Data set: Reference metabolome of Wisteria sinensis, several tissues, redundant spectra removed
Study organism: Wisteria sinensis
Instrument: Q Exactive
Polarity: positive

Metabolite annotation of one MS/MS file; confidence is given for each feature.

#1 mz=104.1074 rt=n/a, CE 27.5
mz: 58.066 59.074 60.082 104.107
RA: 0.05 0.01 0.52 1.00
ion: [C3H8N+ dimethyliminium] - [C3H10N+ protonated trimethylamine] [C5H14NO+ (precursor)]
C5H14NO, seen as [M]+; assigned to Choline, C[N+](C)(C)CCO. Likely class: Organonitrogen compounds. (p = 0.93).
Possible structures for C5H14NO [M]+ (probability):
- Choline, C[N+](C)(C)CCO, p=0.93
- not listed, p=0.07

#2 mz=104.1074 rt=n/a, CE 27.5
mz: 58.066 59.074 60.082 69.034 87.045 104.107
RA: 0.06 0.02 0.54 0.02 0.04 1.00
ion: [C3H8N+ dimethyliminium] - [C3H10N+ protonated trimethylamine] - - [C5H14NO+ (precursor)]
C5H14NO, seen as [M]+; assigned to Choline, C[N+](C)(C)CCO. Likely class: Organonitrogen compounds. (p = 0.92).
Possible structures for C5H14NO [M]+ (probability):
- Choline, C[N+](C)(C)CCO, p=0.92
- not listed, p=0.08

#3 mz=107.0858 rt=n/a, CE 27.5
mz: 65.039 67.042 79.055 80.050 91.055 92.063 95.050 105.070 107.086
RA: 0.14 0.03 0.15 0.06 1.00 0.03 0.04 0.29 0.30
ion: [C5H5+ (loss of C3H6)] - [C6H7+ (loss of C2H4)] - [C7H7+ (loss of CH4)] - - - [C8H11+ (precursor)]
Ion formula C8H11+; adduct and structure open. (p = 1.00).
Possible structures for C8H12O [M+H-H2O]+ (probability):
- 2,5-dimethylcyclohexa-2,4-dien-1-ol, CC1=CC=C(C)C(O)C1, p=0.07
- 1,5-dimethylcyclohexa-2,4-dien-1-ol, CC1=CC=CC(C)(O)C1, p=0.06
- 1,4-dimethylcyclohexa-2,4-dien-1-ol, CC1=CCC(C)(O)C=C1, p=0.05
- not listed, p=0.82

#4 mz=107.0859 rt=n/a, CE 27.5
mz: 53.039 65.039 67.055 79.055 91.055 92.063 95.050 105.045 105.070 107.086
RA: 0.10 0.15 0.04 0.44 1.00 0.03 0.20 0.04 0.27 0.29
ion: [C4H5+ (loss of C4H6)] [C5H5+ (loss of C3H6)] [C5H7+ (loss of C3H4)] [C6H7+ (loss of C2H4)] [C7H7+ (loss of CH4)] - - - - [C8H11+ (precursor)]
Ion formula C8H11+; adduct and structure open. (p = 1.00).
Possible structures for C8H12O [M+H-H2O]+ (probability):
- 2,5-dimethylcyclohexa-2,4-dien-1-ol, CC1=CC=C(C)C(O)C1, p=0.07
- 1,5-dimethylcyclohexa-2,4-dien-1-ol, CC1=CC=CC(C)(O)C1, p=0.06
- 1,4-dimethylcyclohexa-2,4-dien-1-ol, CC1=CCC(C)(O)C=C1, p=0.05
- not listed, p=0.82

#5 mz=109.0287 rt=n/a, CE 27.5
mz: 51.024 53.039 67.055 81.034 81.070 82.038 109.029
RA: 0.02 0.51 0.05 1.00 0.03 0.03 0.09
ion: - [C4H5+ (loss of C2O2)] - [C5H5O+ (loss of CO)] - - [C6H5O2+ (precursor)]
Ion formula C6H5O2+; adduct and structure open. (p = 1.00).
Possible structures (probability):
- 1,4-benzoquinone, O=C1C=CC(=O)C=C1 as [M+H]+, p=0.27
- 5-Hydroxymethyl-2-furancarboxaldehyde, O=Cc1ccc(CO)o1 as [M+H-H2O]+, p=0.10
- 1,2-Benzoquinone, O=C1C=CC=CC1=O as [M+H]+, p=0.06
- not listed, p=0.57

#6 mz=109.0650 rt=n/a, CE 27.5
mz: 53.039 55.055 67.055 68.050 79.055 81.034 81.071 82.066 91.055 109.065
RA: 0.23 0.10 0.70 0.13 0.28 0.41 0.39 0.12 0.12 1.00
ion: [C4H5+ (loss of C3H4O)] [C4H7+ (loss of C3H2O)] [C5H7+ (loss of C2H2O)] - [C6H7+ (loss of CH2O)] [C5H5O+ (loss of C2H4)] [C6H9+ (loss of CO)] - [C7H7+ (loss of H2O)] [C7H9O+ (precursor)]
Likely formula C7H8O ([M+H]+, ion C7H9O+). (p = 0.96)

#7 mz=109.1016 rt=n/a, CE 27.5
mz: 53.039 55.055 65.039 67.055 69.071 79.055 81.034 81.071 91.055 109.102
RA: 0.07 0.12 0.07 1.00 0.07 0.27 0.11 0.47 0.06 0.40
ion: [C4H5+ (loss of C4H8)] [C4H7+ (loss of C4H6)] [C5H5+ (loss of C3H8)] [C5H7+ (loss of C3H6)] [C5H9+ (loss of C3H4)] [C6H7+ (loss of C2H6)] - [C6H9+ (loss of C2H4)] - [C8H13+ (precursor)]
Ion formula C8H13+; adduct and structure open. (p = 1.00)

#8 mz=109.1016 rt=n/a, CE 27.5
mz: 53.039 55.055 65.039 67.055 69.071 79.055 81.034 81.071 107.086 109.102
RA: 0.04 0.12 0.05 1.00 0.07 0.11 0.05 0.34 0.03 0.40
ion: - [C4H7+ (loss of C4H6)] [C5H5+ (loss of C3H8)] [C5H7+ (loss of C3H6)] [C5H9+ (loss of C3H4)] [C6H7+ (loss of C2H6)] - [C6H9+ (loss of C2H4)] - [C8H13+ (precursor)]
Ion formula C8H13+; adduct and structure open. (p = 1.00)

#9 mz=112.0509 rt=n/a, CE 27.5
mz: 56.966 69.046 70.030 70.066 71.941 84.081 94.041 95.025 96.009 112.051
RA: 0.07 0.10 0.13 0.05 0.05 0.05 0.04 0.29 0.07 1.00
ion: - [C3H5N2+ (loss of HNCO)] [C3H4NO+ (loss of CH2N2)] - - - [C4H4N3+ (loss of H2O)] [C4H3N2O+ (loss of NH3)] - [C4H6N3O+ (precursor)]
Likely formula C4H5N3O ([M+H]+, ion C4H6N3O+). (p = 0.98).
Possible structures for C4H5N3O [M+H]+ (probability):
- Cytosine, N=c1ccnc(O)[nH]1, p=0.28
- Isocytosine, Nc1nc(=O)cc[nH]1, p=0.06
- not listed, p=0.66

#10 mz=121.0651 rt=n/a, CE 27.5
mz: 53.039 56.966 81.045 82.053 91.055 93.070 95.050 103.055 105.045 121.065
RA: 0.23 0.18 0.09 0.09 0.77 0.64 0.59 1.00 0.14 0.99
ion: [C4H5+ (loss of C4H4O)] - - - [C7H7+ (loss of CH2O)] [C7H9+ (loss of CO)] [C6H7O+ (loss of C2H2)] [C8H7+ (loss of H2O)] - [C8H9O+ (precursor)]
Ion formula C8H9O+; adduct and structure open. (p = 1.00)

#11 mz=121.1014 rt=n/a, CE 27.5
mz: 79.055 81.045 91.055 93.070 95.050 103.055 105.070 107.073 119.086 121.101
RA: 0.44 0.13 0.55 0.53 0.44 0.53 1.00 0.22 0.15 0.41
ion: [C6H7+ (loss of C3H6)] - [C7H7+ (loss of C2H6)] [C7H9+ (loss of C2H4)] - - [C8H9+ (loss of CH4)] - - [C9H13+ (precursor)]
Ion formula C9H13+; adduct and structure open. (p = 0.96)

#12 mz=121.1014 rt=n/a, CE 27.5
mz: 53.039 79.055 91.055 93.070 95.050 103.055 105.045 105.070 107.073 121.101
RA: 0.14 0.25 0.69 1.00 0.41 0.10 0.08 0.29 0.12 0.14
ion: [C4H5+ (loss of C5H8)] [C6H7+ (loss of C3H6)] [C7H7+ (loss of C2H6)] [C7H9+ (loss of C2H4)] - - - [C8H9+ (loss of CH4)] - [C9H13+ (precursor)]
Ion formula C9H13+; adduct and structure open. (p = 1.00).
Possible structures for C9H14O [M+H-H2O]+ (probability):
- 2-methylocta-3,5,7-trien-2-ol, C=CC=CC=CC(C)(C)O, p=0.13
- nona-3,5,7-trien-2-ol, CC=CC=CC=CC(C)O, p=0.09
- 2,6-dimethylhept-5-en-3-yn-2-ol, CC(C)=CC#CC(C)(C)O, p=0.04
- not listed, p=0.74

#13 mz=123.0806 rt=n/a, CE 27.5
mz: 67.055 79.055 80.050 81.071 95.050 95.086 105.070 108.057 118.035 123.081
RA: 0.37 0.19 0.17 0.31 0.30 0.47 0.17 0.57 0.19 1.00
ion: [C5H7+ (loss of C3H4O)] [C6H7+ (loss of C2H4O)] - [C6H9+ (loss of C2H2O)] [C6H7O+ (loss of C2H4)] [C7H11+ (loss of CO)] [C8H9+ (loss of H2O)] [C7H8O+•] - [C8H11O+ (precursor)]
Likely formula C8H10O ([M+H]+, ion C8H11O+). Likely class: Phenols. (p = 0.95).
Possible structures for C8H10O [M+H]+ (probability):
- 2,6-Xylenol, Cc1cccc(C)c1O, p=0.25
- 2,3-dimethylphenol, Cc1cccc(O)c1C, p=0.08
- 3,4-Xylenol, Cc1ccc(O)cc1C, p=0.08
- 2,4-dimethylphenol, Cc1ccc(O)c(C)c1, p=0.05
- not listed, p=0.54

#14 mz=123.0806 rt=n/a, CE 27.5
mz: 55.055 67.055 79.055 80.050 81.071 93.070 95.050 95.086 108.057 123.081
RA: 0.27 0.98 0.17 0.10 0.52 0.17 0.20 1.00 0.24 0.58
ion: [C4H7+ (loss of C4H4O)] [C5H7+ (loss of C3H4O)] [C6H7+ (loss of C2H4O)] - [C6H9+ (loss of C2H2O)] [C7H9+ (loss of CH2O)] [C6H7O+ (loss of C2H4)] [C7H11+ (loss of CO)] [C7H8O+•] [C8H11O+ (precursor)]
Ion formula C8H11O+; adduct and structure open. (p = 1.00)

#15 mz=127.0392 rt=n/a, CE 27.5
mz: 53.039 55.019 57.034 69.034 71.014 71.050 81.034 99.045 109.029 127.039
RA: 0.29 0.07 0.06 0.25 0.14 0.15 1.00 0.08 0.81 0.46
ion: [C4H5+ (loss of C2H2O3)] [C3H3O+ (loss of C3H4O2)] [C3H5O+ (loss of C3H2O2)] [C4H5O+ (loss of C2H2O2)] [C3H3O2+ (loss of C3H4O)] [C4H7O+ (loss of C2O2)] [C5H5O+ (loss of CH2O2)] [C5H7O2+ (loss of CO)] [C6H5O2+ (loss of H2O)] [C6H7O3+ (precursor)]
Ion formula C6H7O3+; adduct and structure open. (p = 1.00)

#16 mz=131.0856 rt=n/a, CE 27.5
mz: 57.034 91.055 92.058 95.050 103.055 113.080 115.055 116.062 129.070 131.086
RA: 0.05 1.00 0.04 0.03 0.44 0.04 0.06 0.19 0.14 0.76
ion: - [C7H7+ (loss of C3H4)] - - [C8H7+ (loss of C2H4)] - [C9H7+ (loss of CH4)] [C9H8+•] - [C10H11+ (precursor)]
Ion formula C10H11+; adduct and structure open. Likely class: Benzene and substituted derivatives. (p = 1.00)

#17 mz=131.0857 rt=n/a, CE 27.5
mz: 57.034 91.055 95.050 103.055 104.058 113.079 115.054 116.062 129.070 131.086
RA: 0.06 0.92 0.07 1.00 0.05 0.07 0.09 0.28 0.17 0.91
ion: - [C7H7+ (loss of C3H4)] - [C8H7+ (loss of C2H4)] - - [C9H7+ (loss of CH4)] [C9H8+•] - [C10H11+ (precursor)]
Ion formula C10H11+; adduct and structure open. Likely class: Benzene and substituted derivatives. (p = 1.00)

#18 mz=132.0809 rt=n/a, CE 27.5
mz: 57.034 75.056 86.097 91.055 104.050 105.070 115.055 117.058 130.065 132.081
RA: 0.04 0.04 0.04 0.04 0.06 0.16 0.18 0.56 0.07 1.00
ion: - - - [C7H7+ (loss of C2H3N)] [C7H6N+ (loss of C2H4)] [C8H9+ (loss of HCN)] [C9H7+ (loss of NH3)] [C8H7N+•] - [C9H10N+ (precursor)]
Ion formula C9H10N+; adduct and structure open. Likely class: Indoles and derivatives. (p = 1.00)

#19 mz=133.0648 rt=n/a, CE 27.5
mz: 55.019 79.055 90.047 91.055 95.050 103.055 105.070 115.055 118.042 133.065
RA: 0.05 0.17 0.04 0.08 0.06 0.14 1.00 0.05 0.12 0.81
ion: [C3H3O+ (loss of C6H6)] [C6H7+ (loss of C3H2O)] - [C7H7+ (loss of C2H2O)] [C6H7O+ (loss of C3H2)] [C8H7+ (loss of CH2O)] [C8H9+ (loss of CO)] [C9H7+ (loss of H2O)] [C8H6O+•] [C9H9O+ (precursor)]
Ion formula C9H9O+; adduct and structure open. (p = 1.00)

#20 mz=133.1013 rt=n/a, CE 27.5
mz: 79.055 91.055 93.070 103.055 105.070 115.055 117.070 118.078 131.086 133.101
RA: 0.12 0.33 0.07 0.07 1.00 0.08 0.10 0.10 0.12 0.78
ion: [C6H7+ (loss of C4H6)] [C7H7+ (loss of C3H6)] [C7H9+ (loss of C3H4)] [C8H7+ (loss of C2H6)] [C8H9+ (loss of C2H4)] - [C9H9+ (loss of CH4)] - - [C10H13+ (precursor)]
Ion formula C10H13+; adduct and structure open. Likely class: Benzene and substituted derivatives. (p = 1.00)

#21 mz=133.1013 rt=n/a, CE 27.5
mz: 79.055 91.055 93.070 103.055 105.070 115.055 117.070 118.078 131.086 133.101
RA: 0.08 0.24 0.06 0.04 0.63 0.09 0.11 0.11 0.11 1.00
ion: [C6H7+ (loss of C4H6)] [C7H7+ (loss of C3H6)] [C7H9+ (loss of C3H4)] [C8H7+ (loss of C2H6)] [C8H9+ (loss of C2H4)] - [C9H9+ (loss of CH4)] [C9H10+•] - [C10H13+ (precursor)]
Ion formula C10H13+; adduct and structure open. Likely class: Benzene and substituted derivatives. (p = 1.00)

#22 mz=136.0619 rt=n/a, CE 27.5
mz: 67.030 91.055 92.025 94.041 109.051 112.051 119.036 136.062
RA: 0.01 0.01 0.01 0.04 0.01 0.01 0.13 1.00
ion: [C3H3N2+ (loss of C2H3N3)] - [C4H2N3+ (loss of CH4N2)] [C4H4N3+ (loss of CH2N2)] [C4H5N4+ (loss of HCN)] - [C5H3N4+ (loss of NH3)] [C5H6N5+ (precursor)]
Ion formula C5H6N5+; adduct and structure open. Likely class: Imidazopyrimidines. (p = 1.00)

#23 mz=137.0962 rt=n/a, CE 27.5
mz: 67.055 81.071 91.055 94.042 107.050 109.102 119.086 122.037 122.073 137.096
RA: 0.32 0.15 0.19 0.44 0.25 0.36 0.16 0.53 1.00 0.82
ion: [C5H7+ (loss of C4H6O)] [C6H9+ (loss of C3H4O)] [C7H7+ (loss of C2H6O)] [C6H6O+•] [C7H7O+ (loss of C2H6)] [C8H13+ (loss of CO)] [C9H11+ (loss of H2O)] - [C8H10O+•] [C9H13O+ (precursor)]
Likely formula C9H12O ([M+H]+, ion C9H13O+). (p = 0.97).
Possible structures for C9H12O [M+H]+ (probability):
- Mesitol, Cc1cc(C)c(O)c(C)c1, p=0.40
- 2,4,4-trimethylcyclohexa-2,5-dien-1-one, CC1=CC(C)(C)C=CC1=O, p=0.20
- 2,3,6-Trimethylphenol, Cc1ccc(C)c(O)c1C, p=0.06
- 3,4,5-trimethylphenol, Cc1cc(O)cc(C)c1C, p=0.05
- 2,3,5-trimethylphenol, Cc1cc(C)c(C)c(O)c1, p=0.04
- not listed, p=0.25

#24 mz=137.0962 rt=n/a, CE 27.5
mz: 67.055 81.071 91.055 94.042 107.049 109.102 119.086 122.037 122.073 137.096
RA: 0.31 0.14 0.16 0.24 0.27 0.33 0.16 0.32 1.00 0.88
ion: [C5H7+ (loss of C4H6O)] [C6H9+ (loss of C3H4O)] [C7H7+ (loss of C2H6O)] [C6H6O+•] [C7H7O+ (loss of C2H6)] [C8H13+ (loss of CO)] [C9H11+ (loss of H2O)] - [C8H10O+•] [C9H13O+ (precursor)]
Likely formula C9H12O ([M+H]+, ion C9H13O+). (p = 0.97).
Possible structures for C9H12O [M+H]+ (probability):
- Mesitol, Cc1cc(C)c(O)c(C)c1, p=0.40
- 2,4,4-trimethylcyclohexa-2,5-dien-1-one, CC1=CC(C)(C)C=CC1=O, p=0.20
- 2,3,6-Trimethylphenol, Cc1ccc(C)c(O)c1C, p=0.06
- 3,4,5-trimethylphenol, Cc1cc(O)cc(C)c1C, p=0.05
- 2,3,5-trimethylphenol, Cc1cc(C)c(C)c(O)c1, p=0.04
- not listed, p=0.25

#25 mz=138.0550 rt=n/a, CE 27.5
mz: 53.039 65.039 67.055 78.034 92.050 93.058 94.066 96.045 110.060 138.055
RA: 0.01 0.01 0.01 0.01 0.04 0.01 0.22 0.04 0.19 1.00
ion: - [C5H5+ (loss of C2H3NO2)] [C5H7+ (loss of C2HNO2)] - [C6H6N+ (loss of CH2O2)] - [C6H8N+ (loss of CO2)] [C5H6NO+ (loss of C2H2O)] [C6H8NO+ (loss of CO)] [C7H8NO2+ (precursor)]
Ion formula C7H8NO2+; adduct and structure open. Likely class: Pyridines and derivatives. (p = 1.00)

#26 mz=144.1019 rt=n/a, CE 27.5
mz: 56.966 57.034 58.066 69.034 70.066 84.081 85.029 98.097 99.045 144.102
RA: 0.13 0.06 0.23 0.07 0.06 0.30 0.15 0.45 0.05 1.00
ion: - [C3H5O+ (loss of C4H9NO)] [C3H8N+ (loss of C4H6O2)] [C4H5O+ (loss of C3H9NO)] [C4H8N+ (loss of C3H6O2)] [C5H10N+ (loss of C2H4O2)] [C4H5O2+ (loss of C3H9N)] [C6H12N+ (loss of CH2O2)] [C5H7O2+ (loss of C2H7N)] [C7H14NO2+ (precursor)]
Ion formula C7H14NO2+; adduct and structure open. (p = 1.00)

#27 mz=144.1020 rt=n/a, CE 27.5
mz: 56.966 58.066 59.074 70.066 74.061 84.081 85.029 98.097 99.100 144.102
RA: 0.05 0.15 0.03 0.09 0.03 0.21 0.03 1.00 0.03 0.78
ion: - [C3H8N+ (loss of C4H6O2)] - [C4H8N+ (loss of C3H6O2)] - [C5H10N+ (loss of C2H4O2)] - [C6H12N+ (loss of CH2O2)] - [C7H14NO2+ (precursor)]
Ion formula C7H14NO2+; adduct and structure open. (p = 1.00)

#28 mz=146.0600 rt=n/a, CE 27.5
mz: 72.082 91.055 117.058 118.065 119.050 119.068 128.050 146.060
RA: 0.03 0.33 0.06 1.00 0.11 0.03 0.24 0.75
ion: - [C7H7+ (loss of C2HNO)] - [C8H8N+ (loss of CO)] [C8H7O+ (loss of HCN)] - [C9H6N+ (loss of H2O)] [C9H8NO+ (precursor)]
Ion formula C9H8NO+; adduct and structure open. (p = 1.00)

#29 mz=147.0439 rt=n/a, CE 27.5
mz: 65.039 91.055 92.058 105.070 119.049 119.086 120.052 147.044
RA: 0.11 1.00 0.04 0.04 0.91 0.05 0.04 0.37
ion: [C5H5+ (loss of C4H2O2)] [C7H7+ (loss of C2O2)] - - [C8H7O+ (loss of CO)] - - [C9H7O2+ (precursor)]
Ion formula C9H7O2+; adduct and structure open. (p = 1.00)

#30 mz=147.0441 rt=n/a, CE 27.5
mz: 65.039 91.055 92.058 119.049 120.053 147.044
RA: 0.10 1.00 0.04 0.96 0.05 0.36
ion: [C5H5+ (loss of C4H2O2)] [C7H7+ (loss of C2O2)] - [C8H7O+ (loss of CO)] - [C9H7O2+ (precursor)]
Ion formula C9H7O2+; adduct and structure open. (p = 1.00)

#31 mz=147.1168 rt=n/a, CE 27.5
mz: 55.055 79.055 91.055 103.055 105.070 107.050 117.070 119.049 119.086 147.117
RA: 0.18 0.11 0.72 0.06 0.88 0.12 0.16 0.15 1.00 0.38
ion: [C4H7+ (loss of C7H8)] [C6H7+ (loss of C5H8)] [C7H7+ (loss of C4H8)] [C8H7+ (loss of C3H8)] [C8H9+ (loss of C3H6)] - [C9H9+ (loss of C2H6)] - [C9H11+ (loss of C2H4)] [C11H15+ (precursor)]
Ion formula C11H15+; adduct and structure open. (p = 1.00)

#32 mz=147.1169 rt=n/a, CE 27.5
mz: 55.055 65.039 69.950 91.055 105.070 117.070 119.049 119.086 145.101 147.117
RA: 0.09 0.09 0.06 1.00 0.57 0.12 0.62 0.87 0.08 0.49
ion: [C4H7+ (loss of C7H8)] [C5H5+ (loss of C6H10)] - [C7H7+ (loss of C4H8)] [C8H9+ (loss of C3H6)] [C9H9+ (loss of C2H6)] - [C9H11+ (loss of C2H4)] - [C11H15+ (precursor)]
Ion formula C11H15+; adduct and structure open. (p = 1.00)

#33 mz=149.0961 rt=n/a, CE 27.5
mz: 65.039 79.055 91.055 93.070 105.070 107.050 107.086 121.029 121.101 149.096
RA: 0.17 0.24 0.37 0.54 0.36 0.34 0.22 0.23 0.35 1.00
ion: [C5H5+ (loss of C5H8O)] [C6H7+ (loss of C4H6O)] [C7H7+ (loss of C3H6O)] [C7H9+ (loss of C3H4O)] [C8H9+ (loss of C2H4O)] [C7H7O+ (loss of C3H6)] [C8H11+ (loss of C2H2O)] - [C9H13+ (loss of CO)] [C10H13O+ (precursor)]
Ion formula C10H13O+; adduct and structure open. (p = 1.00)

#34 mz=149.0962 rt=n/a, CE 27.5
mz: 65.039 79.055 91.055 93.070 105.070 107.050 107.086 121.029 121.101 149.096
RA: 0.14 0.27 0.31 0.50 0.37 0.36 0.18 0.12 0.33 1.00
ion: [C5H5+ (loss of C5H8O)] [C6H7+ (loss of C4H6O)] [C7H7+ (loss of C3H6O)] [C7H9+ (loss of C3H4O)] [C8H9+ (loss of C2H4O)] [C7H7O+ (loss of C3H6)] [C8H11+ (loss of C2H2O)] - [C9H13+ (loss of CO)] [C10H13O+ (precursor)]
Ion formula C10H13O+; adduct and structure open. (p = 1.00)

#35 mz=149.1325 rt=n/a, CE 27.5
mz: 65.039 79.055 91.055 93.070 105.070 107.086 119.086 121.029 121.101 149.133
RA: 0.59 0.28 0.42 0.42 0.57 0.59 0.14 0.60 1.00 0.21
ion: [C5H5+ (loss of C6H12)] [C6H7+ (loss of C5H10)] [C7H7+ (loss of C4H10)] [C7H9+ (loss of C4H8)] [C8H9+ (loss of C3H8)] [C8H11+ (loss of C3H6)] [C9H11+ (loss of C2H6)] - [C9H13+ (loss of C2H4)] [C11H17+ (precursor)]
Ion formula C11H17+; adduct and structure open. (p = 1.00)

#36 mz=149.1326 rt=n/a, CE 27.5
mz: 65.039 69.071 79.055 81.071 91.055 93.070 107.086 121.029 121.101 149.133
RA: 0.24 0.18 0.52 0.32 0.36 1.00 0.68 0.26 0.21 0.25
ion: [C5H5+ (loss of C6H12)] [C5H9+ (loss of C6H8)] [C6H7+ (loss of C5H10)] [C6H9+ (loss of C5H8)] [C7H7+ (loss of C4H10)] [C7H9+ (loss of C4H8)] [C8H11+ (loss of C3H6)] - [C9H13+ (loss of C2H4)] [C11H17+ (precursor)]
Ion formula C11H17+; adduct and structure open. (p = 1.00)

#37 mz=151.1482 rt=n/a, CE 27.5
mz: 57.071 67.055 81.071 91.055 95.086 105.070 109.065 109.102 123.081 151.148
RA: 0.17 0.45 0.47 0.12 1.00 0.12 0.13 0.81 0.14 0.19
ion: [C4H9+ (loss of C7H10)] [C5H7+ (loss of C6H12)] [C6H9+ (loss of C5H10)] - [C7H11+ (loss of C4H8)] - - [C8H13+ (loss of C3H6)] - [C11H19+ (precursor)]
Ion formula C11H19+; adduct and structure open. (p = 1.00)

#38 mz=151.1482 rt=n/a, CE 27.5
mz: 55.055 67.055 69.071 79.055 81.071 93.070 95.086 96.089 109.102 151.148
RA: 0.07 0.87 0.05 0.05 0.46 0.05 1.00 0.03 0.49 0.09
ion: [C4H7+ (loss of C7H12)] [C5H7+ (loss of C6H12)] [C5H9+ (loss of C6H10)] [C6H7+ (loss of C5H12)] [C6H9+ (loss of C5H10)] [C7H9+ (loss of C4H10)] [C7H11+ (loss of C4H8)] - [C8H13+ (loss of C3H6)] [C11H19+ (precursor)]
Ion formula C11H19+; adduct and structure open. (p = 1.00)
